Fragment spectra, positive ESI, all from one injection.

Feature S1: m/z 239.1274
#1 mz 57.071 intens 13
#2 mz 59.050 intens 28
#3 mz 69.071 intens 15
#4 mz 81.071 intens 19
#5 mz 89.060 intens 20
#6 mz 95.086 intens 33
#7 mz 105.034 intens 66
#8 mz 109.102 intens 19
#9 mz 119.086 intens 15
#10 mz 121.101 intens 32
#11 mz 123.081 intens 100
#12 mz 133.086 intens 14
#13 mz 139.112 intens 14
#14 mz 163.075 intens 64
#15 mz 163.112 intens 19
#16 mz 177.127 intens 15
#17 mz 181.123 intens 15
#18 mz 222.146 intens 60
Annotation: C13H19O4+; most likely C13H18O4 as [M+H]+. No structure assigned. Confidence 0.93. Observed at 168 s.
Peak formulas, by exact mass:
- 181.123 C11H17O2+ (C2H2O2 lost)
- 177.127 C12H17O+ (CH2O3 lost)
- 163.112 C11H15O+ (C2H4O3 lost)
- 163.075 C10H11O2+ (C3H8O2 lost)
- 139.112 C9H15O+ (C4H4O3 lost)
- 133.086 C6H13O3+ (C7H6O lost)
- 123.081 C8H11O+ (C5H8O3 lost)
- 119.086 C9H11+ (C4H8O4 lost)
- 109.102 C8H13+ (C5H6O4 lost)
- 105.034 C7H5O+ (C6H14O3 lost)
- 95.086 C7H11+ (C6H8O4 lost)
- 89.060 C4H9O2+ (C9H10O2 lost)
- 81.071 C6H9+ (C7H10O4 lost)
- 69.071 C5H9+ (C8H10O4 lost)
- 59.050 C3H7O+ (C10H12O3 lost)
- 57.071 C4H9+ (C9H10O4 lost)

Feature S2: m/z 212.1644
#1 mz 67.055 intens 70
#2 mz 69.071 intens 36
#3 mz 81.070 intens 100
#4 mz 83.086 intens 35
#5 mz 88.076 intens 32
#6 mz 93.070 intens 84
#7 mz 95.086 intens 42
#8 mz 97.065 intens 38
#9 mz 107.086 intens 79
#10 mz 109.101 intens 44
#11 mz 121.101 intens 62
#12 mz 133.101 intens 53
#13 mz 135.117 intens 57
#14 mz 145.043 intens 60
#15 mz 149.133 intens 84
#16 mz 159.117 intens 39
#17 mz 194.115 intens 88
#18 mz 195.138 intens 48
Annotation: The ion is C12H22NO2+. Confidence 0.99. Observed at 165 s.
Peak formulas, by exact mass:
- 195.138 C12H19O2+ (NH3 lost)
- 159.117 C12H15+ (2 H2O + NH3 lost)
- 149.133 C11H17+ (CH5NO2 lost)
- 135.117 C10H15+ (C2H7NO2 lost)
- 133.101 C10H13+ (C2H9NO2 lost)
- 109.101 C8H13+ (C4H9NO2 lost)
- 107.086 C8H11+ (C4H11NO2 lost)
- 97.065 C6H9O+ (C6H13NO lost)
- 95.086 C7H11+ (C5H11NO2 lost)
- 93.070 C7H9+ (C5H13NO2 lost)
- 83.086 C6H11+ (C6H11NO2 lost)
- 81.070 C6H9+ (C6H13NO2 lost)
- 69.071 C5H9+ (C7H13NO2 lost)
- 67.055 C5H7+ (C7H15NO2 lost)

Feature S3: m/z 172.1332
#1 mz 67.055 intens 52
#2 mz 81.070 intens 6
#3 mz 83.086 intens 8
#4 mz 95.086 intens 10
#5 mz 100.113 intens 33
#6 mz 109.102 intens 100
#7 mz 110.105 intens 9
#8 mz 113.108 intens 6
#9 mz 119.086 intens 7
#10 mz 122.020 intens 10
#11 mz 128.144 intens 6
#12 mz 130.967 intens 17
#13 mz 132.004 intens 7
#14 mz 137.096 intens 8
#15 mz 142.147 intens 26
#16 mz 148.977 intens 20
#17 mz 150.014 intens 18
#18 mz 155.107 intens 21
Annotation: The ion is C9H18NO2+. Confidence 1.00. Observed at 168 s.
Peak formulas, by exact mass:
- 155.107 C9H15O2+ (NH3 lost)
- 137.096 C9H13O+ (H2O + NH3 lost)
- 119.086 C9H11+ (2 H2O + NH3 lost)
- 109.102 C8H13+ (CH5NO2 lost)
- 95.086 C7H11+ (C2H7NO2 lost)
- 83.086 C6H11+ (C3H7NO2 lost)
- 81.070 C6H9+ (C3H9NO2 lost)
- 67.055 C5H7+ (C4H11NO2 lost)

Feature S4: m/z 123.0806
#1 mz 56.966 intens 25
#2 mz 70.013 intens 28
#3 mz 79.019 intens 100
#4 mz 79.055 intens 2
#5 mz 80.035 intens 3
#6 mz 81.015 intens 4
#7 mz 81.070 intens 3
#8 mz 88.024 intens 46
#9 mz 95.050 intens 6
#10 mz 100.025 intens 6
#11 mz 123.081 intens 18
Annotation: The ion is C8H11O+. Possibly formed in the source. Confidence 1.00. Observed at 165 s.
Peak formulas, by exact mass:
- 123.081 C8H11O+ precursor
- 95.050 C6H7O+ (C2H4 lost)
- 79.019 C5H3O+ (C3H8 lost)

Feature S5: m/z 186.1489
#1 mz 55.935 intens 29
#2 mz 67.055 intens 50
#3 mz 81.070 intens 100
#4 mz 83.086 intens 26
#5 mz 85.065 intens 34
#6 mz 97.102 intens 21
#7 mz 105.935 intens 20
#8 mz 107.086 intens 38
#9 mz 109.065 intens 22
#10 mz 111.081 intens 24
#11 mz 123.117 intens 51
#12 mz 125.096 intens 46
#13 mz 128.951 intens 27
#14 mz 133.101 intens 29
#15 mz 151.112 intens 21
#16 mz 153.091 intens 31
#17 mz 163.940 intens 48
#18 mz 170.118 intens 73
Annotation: The ion is C10H20NO2+. Confidence 1.00. Observed at 158 s.
Peak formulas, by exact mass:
- 170.118 C9H16NO2+ (CH4 lost)
- 151.112 C10H15O+ (H2O + NH3 lost)
- 133.101 C10H13+ (2 H2O + NH3 lost)
- 125.096 C8H13O+ (C2H7NO lost)
- 123.117 C9H15+ (CH5NO2 lost)
- 111.081 C7H11O+ (C3H9NO lost)
- 109.065 C7H9O+ (C3H11NO lost)
- 107.086 C8H11+ (C2H9NO2 lost)
- 97.102 C7H13+ (C3H7NO2 lost)
- 85.065 C5H9O+ (C5H11NO lost)
- 83.086 C6H11+ (C4H9NO2 lost)
- 81.070 C6H9+ (C4H11NO2 lost)
- 67.055 C5H7+ (C5H13NO2 lost)

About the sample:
MS platform: Q Exactive
Study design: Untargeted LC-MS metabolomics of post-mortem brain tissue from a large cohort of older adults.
This injection: run type: blank
Study: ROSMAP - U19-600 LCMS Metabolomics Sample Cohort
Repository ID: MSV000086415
